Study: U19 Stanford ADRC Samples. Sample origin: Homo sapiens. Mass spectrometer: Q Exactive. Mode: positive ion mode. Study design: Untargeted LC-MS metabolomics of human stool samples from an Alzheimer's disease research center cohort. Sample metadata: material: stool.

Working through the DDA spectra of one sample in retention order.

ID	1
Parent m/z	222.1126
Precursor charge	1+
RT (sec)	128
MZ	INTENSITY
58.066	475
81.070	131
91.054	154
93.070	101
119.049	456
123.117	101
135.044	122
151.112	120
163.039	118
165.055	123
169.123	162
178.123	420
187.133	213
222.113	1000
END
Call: Ion formula C12H16NO3+; adduct and structure open.
Assigned peaks: 222.113 precursor; 178.123 C11H16NO+; 165.055 C9H9O3+; 163.039 C9H7O3+; 151.112 C10H15O+; 135.044 C8H7O2+; 123.117 C9H15+; 119.049 C8H7O+; 93.070 C7H9+; 91.054 C7H7+; 81.070 C6H9+; 58.066 C3H8N+

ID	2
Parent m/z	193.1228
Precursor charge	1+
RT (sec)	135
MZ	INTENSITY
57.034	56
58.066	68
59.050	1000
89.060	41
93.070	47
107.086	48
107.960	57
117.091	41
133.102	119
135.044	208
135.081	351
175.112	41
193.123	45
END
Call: Ion formula C12H17O2+; adduct and structure open.
Assigned peaks: 193.123 precursor; 175.112 C12H15O+; 135.081 C9H11O+; 135.044 C8H7O2+; 133.102 C10H13+; 117.091 C6H13O2+; 107.086 C8H11+; 93.070 C7H9+; 59.050 C3H7O+; 57.034 C3H5O+

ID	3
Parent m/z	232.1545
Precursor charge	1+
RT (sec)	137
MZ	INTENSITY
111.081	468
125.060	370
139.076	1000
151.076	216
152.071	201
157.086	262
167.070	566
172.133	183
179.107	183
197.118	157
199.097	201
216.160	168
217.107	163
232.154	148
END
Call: Ion formula C11H22NO4+; adduct and structure open.
Assigned peaks: 232.154 precursor; 197.118 C11H17O3+; 179.107 C11H15O2+; 172.133 C9H18NO2+; 157.086 C8H13O3+; 152.071 C8H10NO2+; 151.076 C9H11O2+; 139.076 C8H11O2+; 125.060 C7H9O2+; 111.081 C7H11O+

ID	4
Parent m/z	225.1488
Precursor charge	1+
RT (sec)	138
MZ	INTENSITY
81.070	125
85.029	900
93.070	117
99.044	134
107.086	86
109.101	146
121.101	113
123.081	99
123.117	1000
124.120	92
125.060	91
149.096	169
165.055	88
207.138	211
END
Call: Ion formula C13H21O3+; adduct and structure open.
Assigned peaks: 207.138 C13H19O2+; 149.096 C10H13O+; 125.060 C7H9O2+; 123.117 C9H15+; 123.081 C8H11O+; 121.101 C9H13+; 109.101 C8H13+; 107.086 C8H11+; 99.044 C5H7O2+; 93.070 C7H9+; 85.029 C4H5O2+; 81.070 C6H9+

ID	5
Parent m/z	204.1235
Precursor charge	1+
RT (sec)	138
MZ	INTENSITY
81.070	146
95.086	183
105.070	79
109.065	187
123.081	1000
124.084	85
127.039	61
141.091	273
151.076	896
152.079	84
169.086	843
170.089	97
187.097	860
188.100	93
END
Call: Ion formula C9H18NO4+; adduct and structure open.
Assigned peaks: 187.097 C9H15O4+; 169.086 C9H13O3+; 151.076 C9H11O2+; 141.091 C8H13O2+; 127.039 C6H7O3+; 123.081 C8H11O+; 109.065 C7H9O+; 105.070 C8H9+; 95.086 C7H11+; 81.070 C6H9+

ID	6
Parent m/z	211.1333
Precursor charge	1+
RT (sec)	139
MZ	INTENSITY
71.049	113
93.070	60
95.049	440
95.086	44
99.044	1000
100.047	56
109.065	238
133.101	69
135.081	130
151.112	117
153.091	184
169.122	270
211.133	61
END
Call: Ion formula C12H19O3+; adduct and structure open.
Assigned peaks: 211.133 precursor; 169.122 C10H17O2+; 153.091 C9H13O2+; 151.112 C10H15O+; 135.081 C9H11O+; 133.101 C10H13+; 109.065 C7H9O+; 99.044 C5H7O2+; 95.086 C7H11+; 95.049 C6H7O+; 93.070 C7H9+; 71.049 C4H7O+

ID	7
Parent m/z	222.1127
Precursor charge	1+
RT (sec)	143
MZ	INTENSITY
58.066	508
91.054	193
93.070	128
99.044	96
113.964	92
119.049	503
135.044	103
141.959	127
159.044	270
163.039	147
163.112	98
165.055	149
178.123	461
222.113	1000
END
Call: Ion formula C12H16NO3+; adduct and structure open.
Assigned peaks: 222.113 precursor; 178.123 C11H16NO+; 165.055 C9H9O3+; 163.112 C11H15O+; 163.039 C9H7O3+; 159.044 C10H7O2+; 135.044 C8H7O2+; 119.049 C8H7O+; 99.044 C5H7O2+; 93.070 C7H9+; 91.054 C7H7+; 58.066 C3H8N+

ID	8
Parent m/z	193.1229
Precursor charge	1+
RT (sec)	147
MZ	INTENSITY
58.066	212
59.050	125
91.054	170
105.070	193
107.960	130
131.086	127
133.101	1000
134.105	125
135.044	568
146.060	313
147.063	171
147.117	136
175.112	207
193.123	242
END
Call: Ion formula C12H17O2+; adduct and structure open.
Assigned peaks: 193.123 precursor; 175.112 C12H15O+; 147.117 C11H15+; 135.044 C8H7O2+; 133.101 C10H13+; 131.086 C10H11+; 105.070 C8H9+; 91.054 C7H7+; 59.050 C3H7O+

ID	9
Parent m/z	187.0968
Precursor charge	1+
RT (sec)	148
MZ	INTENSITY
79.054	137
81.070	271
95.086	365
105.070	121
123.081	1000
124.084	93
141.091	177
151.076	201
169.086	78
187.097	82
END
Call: Ion formula C9H15O4+; adduct and structure open.
Assigned peaks: 187.097 precursor; 169.086 C9H13O3+; 151.076 C9H11O2+; 141.091 C8H13O2+; 123.081 C8H11O+; 105.070 C8H9+; 95.086 C7H11+; 81.070 C6H9+; 79.054 C6H7+

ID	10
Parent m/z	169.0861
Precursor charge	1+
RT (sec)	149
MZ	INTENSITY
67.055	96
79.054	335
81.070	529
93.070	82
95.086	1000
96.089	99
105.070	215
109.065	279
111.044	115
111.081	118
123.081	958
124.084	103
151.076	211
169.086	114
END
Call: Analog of Terrein (CCCC1CC(=O)C(=O)C1=O); mass difference +14.0157, +CH2. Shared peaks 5, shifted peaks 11. Ion C9H13O3+, neutral C9H12O3. Suggests one more CH2 (methylated form or homolog). The link is tentative.
Assigned peaks: 169.086 precursor; 151.076 C9H11O2+; 123.081 C8H11O+; 111.081 C7H11O+; 111.044 C6H7O2+; 109.065 C7H9O+; 105.070 C8H9+; 95.086 C7H11+; 93.070 C7H9+; 81.070 C6H9+; 79.054 C6H7+; 67.055 C5H7+

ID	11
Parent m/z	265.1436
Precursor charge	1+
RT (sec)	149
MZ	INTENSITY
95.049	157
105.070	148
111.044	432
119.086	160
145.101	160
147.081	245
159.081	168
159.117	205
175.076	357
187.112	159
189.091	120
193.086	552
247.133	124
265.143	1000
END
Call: Ion formula C15H21O4+; adduct and structure open.
Assigned peaks: 265.143 precursor; 247.133 C15H19O3+; 193.086 C11H13O3+; 189.091 C12H13O2+; 187.112 C13H15O+; 175.076 C11H11O2+; 159.117 C12H15+; 159.081 C11H11O+; 147.081 C10H11O+; 145.101 C11H13+; 119.086 C9H11+; 111.044 C6H7O2+; 105.070 C8H9+; 95.049 C6H7O+

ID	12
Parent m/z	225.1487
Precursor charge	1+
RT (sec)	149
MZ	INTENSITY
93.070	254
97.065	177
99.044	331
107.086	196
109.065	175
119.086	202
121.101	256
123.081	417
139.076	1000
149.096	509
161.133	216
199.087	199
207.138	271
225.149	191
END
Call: Ion formula C13H21O3+; adduct and structure open.
Assigned peaks: 225.149 precursor; 207.138 C13H19O2+; 161.133 C12H17+; 149.096 C10H13O+; 139.076 C8H11O2+; 123.081 C8H11O+; 121.101 C9H13+; 119.086 C9H11+; 109.065 C7H9O+; 107.086 C8H11+; 99.044 C5H7O2+; 97.065 C6H9O+; 93.070 C7H9+
